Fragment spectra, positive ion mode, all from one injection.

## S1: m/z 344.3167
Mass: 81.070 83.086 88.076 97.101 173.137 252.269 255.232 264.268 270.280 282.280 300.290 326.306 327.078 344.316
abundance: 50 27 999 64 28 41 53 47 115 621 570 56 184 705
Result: Ion formula C20H42NO3+; adduct and structure open. Retention time: 16.4 min.
Assigned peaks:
344.316 = precursor
326.306 = C20H40NO2+ (loss of H2O)
300.290 = C18H38NO2+ (loss of C2H4O)
282.280 = C18H36NO+ (loss of C2H6O2)
270.280 = C17H36NO+ (loss of C3H6O2)
264.268 = C18H34N+ (loss of C2H8O3)
255.232 = C16H31O2+ (loss of C4H11NO)
252.269 = C17H34N+ (loss of C3H8O3)
97.101 = C7H13+
88.076 = C4H10NO+
81.070 = C6H9+

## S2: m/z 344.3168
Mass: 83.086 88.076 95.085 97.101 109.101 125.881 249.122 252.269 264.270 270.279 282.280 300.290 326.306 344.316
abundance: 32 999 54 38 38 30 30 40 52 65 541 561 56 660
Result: Ion formula C20H42NO3+; adduct and structure open. Retention time: 15.8 min.
Assigned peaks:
344.316 = precursor
326.306 = C20H40NO2+ (loss of H2O)
300.290 = C18H38NO2+ (loss of C2H4O)
282.280 = C18H36NO+ (loss of C2H6O2)
270.279 = C17H36NO+ (loss of C3H6O2)
264.270 = C18H34N+ (loss of C2H8O3)
252.269 = C17H34N+ (loss of C3H8O3)
95.085 = C7H11+
88.076 = C4H10NO+

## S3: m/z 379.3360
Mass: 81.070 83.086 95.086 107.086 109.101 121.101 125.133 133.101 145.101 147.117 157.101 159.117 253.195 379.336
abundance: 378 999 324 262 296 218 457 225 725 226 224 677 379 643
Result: Ion formula C28H43+; adduct and structure open. Class: Steroids and steroid derivatives. Retention time: 18.2 min.
Possible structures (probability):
Ergosterol, CC(C)C(C)C=CC(C)C1CCC2C3=CC=C4CC(O)CCC4(C)C3CCC21C as [M+H-H2O]+ 26%
CC(C)C(C)C=CC(C)C1CCC2C3C(O)C=C4CC(O)CCC4(C)C3CCC12C as [M+H-2H2O]+ 8%
CC1=C(C=CC2=CCCC3(C)C2CCC3C(C)C=CC(C)C(C)C)CC(O)CC1 as [M+H-H2O]+ 4%
ergosta-7,22-diene-3beta,6beta-diol, CC(C)C(C)C=CC(C)C1CCC2C3=CC(O)C4CC(O)CCC4(C)C3CCC21C as [M+H-2H2O]+ 3%
something else 59%
Assigned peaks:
379.336 = precursor
253.195 = C19H25+
159.117 = C12H15+
157.101 = C12H13+
147.117 = C11H15+
145.101 = C11H13+
133.101 = C10H13+
125.133 = C9H17+
121.101 = C9H13+
109.101 = C8H13+
107.086 = C8H11+
95.086 = C7H11+
83.086 = C6H11+
81.070 = C6H9+

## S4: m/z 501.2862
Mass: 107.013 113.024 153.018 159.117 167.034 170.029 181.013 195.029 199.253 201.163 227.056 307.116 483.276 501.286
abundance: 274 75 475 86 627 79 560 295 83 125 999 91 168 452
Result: Best ion formula, uncertain: C29H41O7+. Retention time: 16.5 min.
Assigned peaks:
501.286 = precursor
483.276 = C29H39O6+ (loss of H2O)
227.056 = C10H11O6+
201.163 = C15H21+
195.029 = C9H7O5+
181.013 = C8H5O5+
167.034 = C8H7O4+
159.117 = C12H15+
153.018 = C7H5O4+
113.024 = C5H5O3+

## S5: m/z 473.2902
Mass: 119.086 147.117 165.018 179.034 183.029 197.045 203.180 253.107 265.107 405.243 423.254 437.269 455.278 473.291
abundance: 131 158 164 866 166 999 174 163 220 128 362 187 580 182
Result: Ion formula C28H41O6+; adduct and structure open. Retention time: 17.6 min.
Assigned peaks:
473.291 = precursor
455.278 = C28H39O5+ (loss of H2O)
437.269 = C28H37O4+ (loss of 2 H2O)
423.254 = C27H35O4+ (loss of CH6O2)
405.243 = C27H33O3+ (loss of CH8O3)
265.107 = C14H17O5+
253.107 = C13H17O5+
203.180 = C15H23+
197.045 = C9H9O5+
183.029 = C8H7O5+
179.034 = C9H7O4+
165.018 = C8H5O4+
147.117 = C11H15+
119.086 = C9H11+

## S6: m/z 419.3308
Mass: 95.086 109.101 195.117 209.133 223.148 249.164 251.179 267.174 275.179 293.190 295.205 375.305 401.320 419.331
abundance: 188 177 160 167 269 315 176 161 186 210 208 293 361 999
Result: Ion formula C30H43O+; adduct and structure open. Retention time: 17.4 min.
Assigned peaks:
419.331 = precursor
401.320 = C30H41+ (loss of H2O)
375.305 = C28H39+ (loss of C2H4O)
295.205 = C21H27O+
293.190 = C21H25O+
275.179 = C21H23+
267.174 = C19H23O+
251.179 = C19H23+
249.164 = C19H21+
223.148 = C17H19+
209.133 = C16H17+
195.117 = C15H15+
109.101 = C8H13+
95.086 = C7H11+

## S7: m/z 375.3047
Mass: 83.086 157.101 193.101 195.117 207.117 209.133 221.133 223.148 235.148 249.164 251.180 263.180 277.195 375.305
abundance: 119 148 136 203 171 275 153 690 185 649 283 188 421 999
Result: Ion formula C28H39+; adduct and structure open. Retention time: 17.5 min.
Assigned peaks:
375.305 = precursor
277.195 = C21H25+ (loss of C7H14)
263.180 = C20H23+
251.180 = C19H23+
249.164 = C19H21+
235.148 = C18H19+
223.148 = C17H19+
221.133 = C17H17+
209.133 = C16H17+
207.117 = C16H15+
195.117 = C15H15+
193.101 = C15H13+
157.101 = C12H13+
83.086 = C6H11+

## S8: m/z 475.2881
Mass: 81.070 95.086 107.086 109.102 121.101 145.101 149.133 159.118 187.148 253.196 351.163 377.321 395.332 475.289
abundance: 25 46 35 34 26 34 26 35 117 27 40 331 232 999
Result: Ion formula C28H43O4S+; adduct and structure open. Class: Steroids and steroid derivatives. Retention time: 16.1 min.
Assigned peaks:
475.289 = precursor
395.332 = C28H43O+ (loss of SO3)
377.321 = C28H41+ (loss of H2O4S)
351.163 = C19H27O4S+
253.196 = C19H25+
187.148 = C14H19+
159.118 = C12H15+
149.133 = C11H17+
145.101 = C11H13+
121.101 = C9H13+
109.102 = C8H13+
107.086 = C8H11+
95.086 = C7H11+
81.070 = C6H9+

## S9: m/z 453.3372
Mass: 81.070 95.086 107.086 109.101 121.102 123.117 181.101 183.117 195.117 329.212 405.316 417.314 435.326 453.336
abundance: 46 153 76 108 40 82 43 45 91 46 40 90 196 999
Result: Ion formula C30H45O3+; adduct and structure open. Retention time: 17.3 min.
Assigned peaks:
453.336 = precursor
435.326 = C30H43O2+ (loss of H2O)
417.314 = C30H41O+ (loss of 2 H2O)
405.316 = C29H41O+ (loss of CH4O2)
329.212 = C21H29O3+
195.117 = C15H15+
183.117 = C14H15+
181.101 = C14H13+
123.117 = C9H15+
121.102 = C9H13+
109.101 = C8H13+
107.086 = C8H11+
95.086 = C7H11+
81.070 = C6H9+

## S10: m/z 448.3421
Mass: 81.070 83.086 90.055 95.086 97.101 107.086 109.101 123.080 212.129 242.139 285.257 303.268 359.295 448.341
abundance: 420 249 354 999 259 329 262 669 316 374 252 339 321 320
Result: Ion formula C27H46NO4+; adduct and structure open. Retention time: 18.0 min.
Assigned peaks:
448.341 = precursor
359.295 = C24H39O2+ (loss of C3H7NO2)
303.268 = C21H35O+
285.257 = C21H33+
242.139 = C12H20NO4+
212.129 = C11H18NO3+
123.080 = C8H11O+
109.101 = C8H13+
107.086 = C8H11+
97.101 = C7H13+
95.086 = C7H11+
90.055 = C3H8NO2+
83.086 = C6H11+
81.070 = C6H9+

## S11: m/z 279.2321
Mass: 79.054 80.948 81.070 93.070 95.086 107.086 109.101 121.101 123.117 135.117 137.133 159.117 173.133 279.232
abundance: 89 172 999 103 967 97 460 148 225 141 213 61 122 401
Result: FA 18:3, C18H30O2, [M+H]+ (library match). Retention time: 16.6 min.
Assigned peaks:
279.232 = precursor
137.133 = C10H17+
135.117 = C10H15+
123.117 = C9H15+
121.101 = C9H13+
109.101 = C8H13+
107.086 = C8H11+
95.086 = C7H11+
93.070 = C7H9+
81.070 = C6H9+
79.054 = C6H7+

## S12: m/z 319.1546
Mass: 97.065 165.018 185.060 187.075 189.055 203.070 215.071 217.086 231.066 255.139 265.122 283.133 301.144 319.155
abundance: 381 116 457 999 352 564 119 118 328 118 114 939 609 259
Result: C18H23O5+; most likely C18H22O5 as [M+H]+. No structure assigned. Retention time: 13.9 min.
Possible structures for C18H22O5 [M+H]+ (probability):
Zearalenone, CC1CCCC(=O)CCCC=Cc2cc(O)cc(O)c2C(=O)O1 23%
CC1CCCC(=O)CCCC=Cc2c(O)cc(O)cc2C(=O)O1 22%
CC1CCCC(=O)CCCC=Cc2cc(O)c(O)cc2C(=O)O1 3%
something else 52%
Assigned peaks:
319.155 = precursor
301.144 = C18H21O4+ (loss of H2O)
283.133 = C18H19O3+ (loss of 2 H2O)
265.122 = C18H17O2+ (loss of 3 H2O)
255.139 = C17H19O2+ (loss of CH2O2 + H2O)
231.066 = C13H11O4+ (loss of C5H12O)
217.086 = C13H13O3+
215.071 = C13H11O3+
203.070 = C12H11O3+
189.055 = C11H9O3+
187.075 = C12H11O2+
185.060 = C12H9O2+
165.018 = C8H5O4+
97.065 = C6H9O+

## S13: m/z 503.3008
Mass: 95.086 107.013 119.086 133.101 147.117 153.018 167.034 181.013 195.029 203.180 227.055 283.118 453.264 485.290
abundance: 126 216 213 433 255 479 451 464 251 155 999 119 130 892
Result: Ion formula C29H43O7+; adduct and structure open. Retention time: 17.2 min.
Assigned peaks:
485.290 = C29H41O6+ (loss of H2O)
453.264 = C28H37O5+ (loss of CH6O2)
283.118 = C14H19O6+
227.055 = C10H11O6+
203.180 = C15H23+
195.029 = C9H7O5+
181.013 = C8H5O5+
167.034 = C8H7O4+
153.018 = C7H5O4+
147.117 = C11H15+
133.101 = C10H13+
119.086 = C9H11+
95.086 = C7H11+

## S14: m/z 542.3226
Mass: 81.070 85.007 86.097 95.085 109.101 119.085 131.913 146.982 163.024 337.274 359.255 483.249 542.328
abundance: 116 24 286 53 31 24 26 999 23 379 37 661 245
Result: C26H50NNaO7P+; most likely C26H50NO7P as [M+Na]+. No structure assigned. Retention time: 15.8 min.
Assigned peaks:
542.328 = precursor
483.249 = C23H41NaO7P+ (loss of C3H9N)
337.274 = C21H37O3+
146.982 = C2H5NaO4P+
95.085 = C7H11+
86.097 = C5H12N+
81.070 = C6H9+

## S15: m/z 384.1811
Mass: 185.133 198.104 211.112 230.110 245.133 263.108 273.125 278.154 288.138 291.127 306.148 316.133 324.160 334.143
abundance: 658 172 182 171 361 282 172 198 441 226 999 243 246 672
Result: Ion formula C22H26NO5+; adduct and structure open. Retention time: 13.5 min.
Assigned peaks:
334.143 = C21H20NO3+ (loss of CH6O2)
324.160 = C20H22NO3+ (loss of C2H4O2)
316.133 = C21H18NO2+ (loss of CH8O3)
306.148 = C20H20NO2+ (loss of C2H6O3)
291.127 = C19H17NO2+•
288.138 = C20H18NO+ (loss of C2H8O4)
278.154 = C19H20NO+
263.108 = C18H15O2+
245.133 = C19H17+
230.110 = C18H14+•
211.112 = C15H15O+
198.104 = C14H14O+•
185.133 = C14H17+

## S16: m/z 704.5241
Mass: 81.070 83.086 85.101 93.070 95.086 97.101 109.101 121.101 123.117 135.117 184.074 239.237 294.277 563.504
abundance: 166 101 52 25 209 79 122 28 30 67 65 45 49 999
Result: Ion formula C38H75NO8P+; adduct and structure open. Retention time: 17.1 min.
Assigned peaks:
563.504 = C36H67O4+
239.237 = C16H31O+
184.074 = C5H15NO4P+
135.117 = C10H15+
109.101 = C8H13+
97.101 = C7H13+
95.086 = C7H11+
85.101 = C6H13+
83.086 = C6H11+
81.070 = C6H9+

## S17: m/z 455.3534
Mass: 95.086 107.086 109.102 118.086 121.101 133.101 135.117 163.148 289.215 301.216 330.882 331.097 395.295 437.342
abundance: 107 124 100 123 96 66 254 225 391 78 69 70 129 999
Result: Ion formula C30H47O3+; adduct and structure open. Retention time: 17.2 min.
Assigned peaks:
437.342 = C30H45O2+ (loss of H2O)
395.295 = C27H39O2+ (loss of C3H8O)
301.216 = C20H29O2+
289.215 = C19H29O2+
163.148 = C12H19+
135.117 = C10H15+
133.101 = C10H13+
121.101 = C9H13+
109.102 = C8H13+
107.086 = C8H11+
95.086 = C7H11+

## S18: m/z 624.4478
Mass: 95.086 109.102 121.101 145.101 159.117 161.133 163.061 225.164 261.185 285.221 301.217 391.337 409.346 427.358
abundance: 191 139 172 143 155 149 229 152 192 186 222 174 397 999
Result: C35H62NO8+; most likely C35H58O8 as [M+NH4]+. No structure assigned. Retention time: 16.2 min.
Assigned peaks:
427.358 = C29H47O2+
301.217 = C20H29O2+
285.221 = C20H29O+
261.185 = C17H25O2+
225.164 = C17H21+
163.061 = C6H11O5+
161.133 = C12H17+
159.117 = C12H15+
145.101 = C11H13+
121.101 = C9H13+
109.102 = C8H13+
95.086 = C7H11+

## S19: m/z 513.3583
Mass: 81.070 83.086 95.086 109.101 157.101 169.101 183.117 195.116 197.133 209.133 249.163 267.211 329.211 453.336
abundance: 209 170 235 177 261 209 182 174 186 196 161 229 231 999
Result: Ion formula C32H49O5+; adduct and structure open. Retention time: 17.3 min.
Assigned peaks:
453.336 = C30H45O3+ (loss of C2H4O2)
329.211 = C21H29O3+
267.211 = C20H27+
249.163 = C19H21+
209.133 = C16H17+
197.133 = C15H17+
195.116 = C15H15+
183.117 = C14H15+
169.101 = C13H13+
157.101 = C12H13+
109.101 = C8H13+
95.086 = C7H11+
83.086 = C6H11+
81.070 = C6H9+

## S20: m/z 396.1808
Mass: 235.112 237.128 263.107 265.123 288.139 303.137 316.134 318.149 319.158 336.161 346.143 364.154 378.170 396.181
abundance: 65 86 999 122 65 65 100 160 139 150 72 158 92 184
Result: Ion formula C23H26NO5+; adduct and structure open. Retention time: 13.5 min.
Assigned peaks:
396.181 = precursor
378.170 = C23H24NO4+ (loss of H2O)
364.154 = C22H22NO4+ (loss of CH4O)
346.143 = C22H20NO3+ (loss of CH6O2)
336.161 = C21H22NO3+ (loss of C2H4O2)
319.158 = C21H21NO2+•
318.149 = C21H20NO2+ (loss of C2H6O3)
316.134 = C21H18NO2+ (loss of C2H8O3)
303.137 = C21H19O2+ (loss of C2H7NO3)
288.139 = C20H18NO+
265.123 = C18H17O2+
263.107 = C18H15O2+
237.128 = C17H17O+
235.112 = C17H15O+

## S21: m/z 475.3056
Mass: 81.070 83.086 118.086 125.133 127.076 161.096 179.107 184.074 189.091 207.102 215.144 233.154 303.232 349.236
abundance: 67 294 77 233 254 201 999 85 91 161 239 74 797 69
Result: Ion formula C28H43O6+; adduct and structure open. Retention time: 17.1 min.
Assigned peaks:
349.236 = C21H33O4+
303.232 = C20H31O2+
233.154 = C15H21O2+
215.144 = C15H19O+
207.102 = C12H15O3+
189.091 = C12H13O2+
179.107 = C11H15O2+
161.096 = C11H13O+
127.076 = C7H11O2+
125.133 = C9H17+
83.086 = C6H11+
81.070 = C6H9+

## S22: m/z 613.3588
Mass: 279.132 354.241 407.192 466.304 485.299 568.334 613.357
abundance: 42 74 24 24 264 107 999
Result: C31H50N4NaO7+; most likely C31H50N4O7 as [M+Na]+. No structure assigned. Retention time: 14.4 min.
Assigned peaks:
613.357 = precursor
568.334 = C30H47N3NaO6+ (loss of CH3NO)
466.304 = C26H41N3NaO3+
354.241 = C21H33NNaO2+
279.132 = C12H20N2NaO4+

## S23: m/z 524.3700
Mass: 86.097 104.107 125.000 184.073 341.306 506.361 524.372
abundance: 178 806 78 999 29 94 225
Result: Level 3: LPC 18:0 | C26H54NO7P | [M+H]+. Retention time: 17.6 min.
Assigned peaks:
524.372 = precursor
506.361 = C26H53NO6P+ (loss of H2O)
184.073 = C5H15NO4P+
125.000 = C2H6O4P+
104.107 = C5H14NO+
86.097 = C5H12N+

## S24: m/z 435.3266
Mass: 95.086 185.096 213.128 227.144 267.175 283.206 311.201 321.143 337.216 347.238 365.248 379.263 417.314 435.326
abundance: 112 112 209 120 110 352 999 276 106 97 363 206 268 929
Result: Best ion formula, uncertain: C30H43O2+. Retention time: 16.2 min.
Assigned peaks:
435.326 = precursor
417.314 = C30H41O+ (loss of H2O)
379.263 = C26H35O2+ (loss of C4H8)
365.248 = C25H33O2+ (loss of C5H10)
347.238 = C25H31O+ (loss of C5H12O)
337.216 = C23H29O2+ (loss of C7H14)
311.201 = C21H27O2+
283.206 = C20H27O+
267.175 = C19H23O+
227.144 = C16H19O+
213.128 = C15H17O+
185.096 = C13H13O+
95.086 = C7H11+

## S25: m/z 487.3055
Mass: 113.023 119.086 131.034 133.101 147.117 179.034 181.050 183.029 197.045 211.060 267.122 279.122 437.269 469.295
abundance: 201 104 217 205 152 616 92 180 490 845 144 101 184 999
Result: Ion formula C29H43O6+; adduct and structure open. Retention time: 18.2 min.
Assigned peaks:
469.295 = C29H41O5+ (loss of H2O)
437.269 = C28H37O4+ (loss of CH6O2)
279.122 = C15H19O5+
267.122 = C14H19O5+
211.060 = C10H11O5+
197.045 = C9H9O5+
183.029 = C8H7O5+
181.050 = C9H9O4+
179.034 = C9H7O4+
147.117 = C11H15+
133.101 = C10H13+
131.034 = C5H7O4+
119.086 = C9H11+
113.023 = C5H5O3+

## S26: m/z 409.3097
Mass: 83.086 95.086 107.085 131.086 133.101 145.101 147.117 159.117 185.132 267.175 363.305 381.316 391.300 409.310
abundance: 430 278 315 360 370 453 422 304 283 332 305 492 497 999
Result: Ion formula C28H41O2+; adduct and structure open. Retention time: 17.6 min.
Assigned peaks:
409.310 = precursor
391.300 = C28H39O+ (loss of H2O)
381.316 = C27H41O+ (loss of CO)
363.305 = C27H39+ (loss of CH2O2)
267.175 = C19H23O+
185.132 = C14H17+
159.117 = C12H15+
147.117 = C11H15+
145.101 = C11H13+
133.101 = C10H13+
131.086 = C10H11+
107.085 = C8H11+
95.086 = C7H11+
83.086 = C6H11+

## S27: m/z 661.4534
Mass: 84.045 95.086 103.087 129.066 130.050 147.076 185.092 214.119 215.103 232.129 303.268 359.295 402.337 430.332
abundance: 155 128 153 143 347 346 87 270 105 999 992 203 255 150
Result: C36H61N4O7+; most likely C36H60N4O7 as [M+H]+. No structure assigned. Retention time: 17.5 min.
Possible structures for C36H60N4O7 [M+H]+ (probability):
CCCCCCC(C)CCC=C(C)C=CC(=O)C(C)CCC1OC(=O)C(CCC(N)=O)NC(=O)C(C)CNC(=O)C(C)NC(=O)C1C (in silico) 13%
C=C1NC(=O)C(C)C(CCC(C)C(=O)C=CC(C)CCC(C)CCCCCCC)OC(=O)C(CCC(N)=O)NC(=O)C(C)CNC1=O (in silico) 3%
something else 84%
Assigned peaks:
430.332 = C27H44NO3+
402.337 = C26H44NO2+
359.295 = C24H39O2+
303.268 = C21H35O+
232.129 = C9H18N3O4+
215.103 = C9H15N2O4+
214.119 = C9H16N3O3+
185.092 = C8H13N2O3+
147.076 = C5H11N2O3+
130.050 = C5H8NO3+
129.066 = C5H9N2O2+
103.087 = C4H11N2O+
95.086 = C7H11+
84.045 = C4H6NO+

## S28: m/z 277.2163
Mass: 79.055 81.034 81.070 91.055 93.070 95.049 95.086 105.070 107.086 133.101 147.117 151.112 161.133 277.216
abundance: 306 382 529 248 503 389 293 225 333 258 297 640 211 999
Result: Ion formula C18H29O2+; adduct and structure open. Retention time: 17.0 min.
Assigned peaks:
277.216 = precursor
161.133 = C12H17+
151.112 = C10H15O+
147.117 = C11H15+
133.101 = C10H13+
107.086 = C8H11+
105.070 = C8H9+
95.086 = C7H11+
95.049 = C6H7O+
93.070 = C7H9+
91.055 = C7H7+
81.070 = C6H9+
81.034 = C5H5O+
79.055 = C6H7+

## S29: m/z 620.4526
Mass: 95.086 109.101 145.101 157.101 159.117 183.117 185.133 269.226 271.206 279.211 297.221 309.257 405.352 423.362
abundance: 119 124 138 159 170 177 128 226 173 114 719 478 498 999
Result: C36H62NO7+; most likely C36H58O7 as [M+NH4]+. No structure assigned. Retention time: 18.3 min.
Assigned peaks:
423.362 = C30H47O+
309.257 = C23H33+
297.221 = C21H29O+
279.211 = C21H27+
271.206 = C19H27O+
269.226 = C20H29+
185.133 = C14H17+
183.117 = C14H15+
159.117 = C12H15+
157.101 = C12H13+
145.101 = C11H13+
109.101 = C8H13+
95.086 = C7H11+

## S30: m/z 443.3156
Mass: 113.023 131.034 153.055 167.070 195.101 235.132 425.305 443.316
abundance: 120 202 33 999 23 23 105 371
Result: Ion formula C28H43O4+; adduct and structure open. Retention time: 17.6 min.
Assigned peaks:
443.316 = precursor
425.305 = C28H41O3+ (loss of H2O)
167.070 = C9H11O3+
131.034 = C5H7O4+
113.023 = C5H5O3+

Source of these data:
Organism or sample type: Fusarium culmorum
MS platform: Q-Exactive
Preparation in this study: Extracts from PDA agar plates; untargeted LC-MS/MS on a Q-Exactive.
Medium: PDA agar
Treatment: monoculture
Data set: Fusarium - Serratia Interaction
Tags: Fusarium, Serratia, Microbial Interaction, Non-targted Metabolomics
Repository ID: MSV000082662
